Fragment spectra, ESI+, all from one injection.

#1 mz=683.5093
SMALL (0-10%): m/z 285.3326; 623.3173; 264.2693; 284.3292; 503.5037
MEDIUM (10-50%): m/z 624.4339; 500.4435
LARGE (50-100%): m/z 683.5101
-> Likely formula C36H73N2O6P ([M+Na]+, ion C36H73N2NaO6P+). Likely class: Sphingolipids. (p = 0.94). Eluted at 289 s.
Assigned peaks: m/z 264.2693 C18H34N+; m/z 284.3292 C19H42N+; m/z 624.4339 C33H64NNaO6P+ (loss of C3H9N); m/z 683.5101 C36H73N2NaO6P+ precursor

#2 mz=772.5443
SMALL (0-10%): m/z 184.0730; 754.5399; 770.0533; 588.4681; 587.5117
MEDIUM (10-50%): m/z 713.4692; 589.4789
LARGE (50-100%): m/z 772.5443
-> Unknown. Eluted at 289 s.

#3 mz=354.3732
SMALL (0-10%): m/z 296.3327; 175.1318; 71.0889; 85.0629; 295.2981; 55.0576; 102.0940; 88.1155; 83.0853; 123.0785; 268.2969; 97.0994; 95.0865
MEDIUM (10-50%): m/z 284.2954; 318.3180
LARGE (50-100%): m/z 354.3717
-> Likely formula C23H47NO ([M+H]+, ion C23H48NO+). (p = 0.90). Eluted at 295 s.
Assigned peaks: m/z 83.0853 C6H11+; m/z 95.0865 C7H11+; m/z 284.2954 C18H38NO+ (loss of C5H10); m/z 295.2981 C20H39O+ (loss of C3H9N); m/z 296.3327 C20H42N+ (loss of C3H6O); m/z 354.3717 C23H48NO+ precursor
Ranked candidates for C23H47NO [M+H]+: amylamine-C18:0, CCCCCCCCCCCCCCCCCC(=O)NCCCCC, p=8%; N-(3-methylbutyl)octadecanamide, CCCCCCCCCCCCCCCCCC(=O)NCCC(C)C, p=3%; not listed, p=89%

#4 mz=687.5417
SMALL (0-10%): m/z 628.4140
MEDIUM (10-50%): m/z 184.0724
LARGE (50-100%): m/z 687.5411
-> Likely formula C38H75N2O6P ([M+H]+, ion C38H76N2O6P+). Likely class: Sphingolipids. (p = 0.97). Eluted at 299 s.
Assigned peaks: m/z 184.0724 C5H15NO4P+; m/z 687.5411 C38H76N2O6P+ precursor

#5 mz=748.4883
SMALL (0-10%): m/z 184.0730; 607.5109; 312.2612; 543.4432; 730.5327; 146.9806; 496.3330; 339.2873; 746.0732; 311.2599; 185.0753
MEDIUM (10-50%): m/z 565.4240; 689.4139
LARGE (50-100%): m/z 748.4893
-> Likely formula C40H72NO8P ([M+Na]+, ion C40H72NNaO8P+). Likely class: Glycerophospholipids. (p = 0.95). Eluted at 301 s.
Assigned peaks: m/z 146.9806 C2H5NaO4P+; m/z 689.4139 C37H63NaO8P+ (loss of C3H9N); m/z 748.4893 C40H72NNaO8P+ precursor

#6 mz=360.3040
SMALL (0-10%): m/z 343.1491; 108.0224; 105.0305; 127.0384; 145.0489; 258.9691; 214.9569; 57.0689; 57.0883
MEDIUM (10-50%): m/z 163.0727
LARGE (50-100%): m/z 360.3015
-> Unknown. Eluted at 303 s.

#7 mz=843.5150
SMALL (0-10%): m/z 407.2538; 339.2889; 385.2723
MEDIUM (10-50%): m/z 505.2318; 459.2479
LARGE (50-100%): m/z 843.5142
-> Likely formula C46H77O10P ([M+Na]+, ion C46H77NaO10P+). Likely class: Glycerophospholipids. (p = 0.98). Eluted at 305 s.

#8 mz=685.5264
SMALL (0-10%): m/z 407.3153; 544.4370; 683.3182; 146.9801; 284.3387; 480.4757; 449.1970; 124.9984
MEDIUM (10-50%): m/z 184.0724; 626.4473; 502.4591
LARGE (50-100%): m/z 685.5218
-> Composition C36H75N2NaO6P+; not identified further. Likely class: Sphingolipids. (p = 0.93). Eluted at 306 s.
Assigned peaks: m/z 480.4757 C31H62NO2+; m/z 626.4473 C33H66NNaO6P+ (loss of C3H9N); m/z 685.5218 C36H75N2NaO6P+ precursor

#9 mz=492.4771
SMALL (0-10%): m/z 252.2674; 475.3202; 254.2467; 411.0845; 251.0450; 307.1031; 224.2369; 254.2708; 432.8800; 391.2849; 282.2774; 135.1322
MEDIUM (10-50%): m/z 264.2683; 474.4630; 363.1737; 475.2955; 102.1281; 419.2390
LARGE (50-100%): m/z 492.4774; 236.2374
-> Composition C32H62NO2+; not identified further. Likely class: Sphingolipids. (p = 1.00). Eluted at 311 s.
Assigned peaks: m/z 102.1281 C6H16N+; m/z 224.2369 C15H30N+; m/z 236.2374 C16H30N+; m/z 252.2674 C17H34N+; m/z 254.2467 C16H32NO+; m/z 264.2683 C18H34N+; m/z 282.2774 C18H36NO+; m/z 474.4630 C32H60NO+ (loss of H2O); m/z 492.4774 C32H62NO2+ precursor

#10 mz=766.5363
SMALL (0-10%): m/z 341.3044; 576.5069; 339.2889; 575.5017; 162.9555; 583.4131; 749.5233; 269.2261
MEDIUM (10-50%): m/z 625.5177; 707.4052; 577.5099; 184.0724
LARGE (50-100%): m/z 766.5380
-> Composition C43H77NO8P+; not identified further. Likely class: Glycerophospholipids. (p = 0.98). Eluted at 322 s.
Assigned peaks: m/z 184.0724 C5H15NO4P+; m/z 269.2261 C20H29+; m/z 339.2889 C21H39O3+; m/z 341.3044 C21H41O3+; m/z 575.5017 C37H67O4+; m/z 576.5069 C33H71NO4P+; m/z 583.4131 C33H60O6P+; m/z 625.5177 C41H69O4+; m/z 766.5380 C43H77NO8P+ precursor

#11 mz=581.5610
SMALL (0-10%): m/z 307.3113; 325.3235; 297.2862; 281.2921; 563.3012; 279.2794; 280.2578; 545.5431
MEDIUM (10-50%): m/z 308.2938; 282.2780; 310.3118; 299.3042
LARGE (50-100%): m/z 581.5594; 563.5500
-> Likely formula C36H72N2O3 ([M+H]+, ion C36H73N2O3+). (p = 0.98). Eluted at 324 s.
Assigned peaks: m/z 279.2794 C18H35N2+; m/z 282.2780 C18H36NO+; m/z 299.3042 C18H39N2O+; m/z 307.3113 C20H39N2+; m/z 308.2938 C20H38NO+; m/z 310.3118 C20H40NO+; m/z 325.3235 C20H41N2O+; m/z 545.5431 C36H69N2O+ (loss of 2 H2O); m/z 563.5500 C36H71N2O2+ (loss of H2O); m/z 581.5594 C36H73N2O3+ precursor

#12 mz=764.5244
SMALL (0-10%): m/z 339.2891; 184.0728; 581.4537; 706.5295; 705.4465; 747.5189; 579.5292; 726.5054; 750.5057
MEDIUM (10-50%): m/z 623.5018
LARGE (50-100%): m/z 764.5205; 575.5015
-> Level 4: C43H75NO8P+. Eluted at 328 s.
Assigned peaks: m/z 184.0728 C5H15NO4P+; m/z 339.2891 C21H39O3+; m/z 575.5015 C37H67O4+; m/z 623.5018 C41H67O4+; m/z 705.4465 C40H66O8P+ (loss of C3H9N); m/z 726.5054 C40H73NO8P+ (loss of C3H2); m/z 750.5057 C42H73NO8P+ (loss of CH2); m/z 764.5205 C43H75NO8P+ precursor

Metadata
Sample origin: Homo sapiens
Medium: delipidated serum DMEM
Dose: 200 uM
Treatment: oleic acid
Material: cells
Time: 24 h
Method: QTOF positive mode
Strain: Huh7 Lok cell line
Genotype: empty vector
Dataset: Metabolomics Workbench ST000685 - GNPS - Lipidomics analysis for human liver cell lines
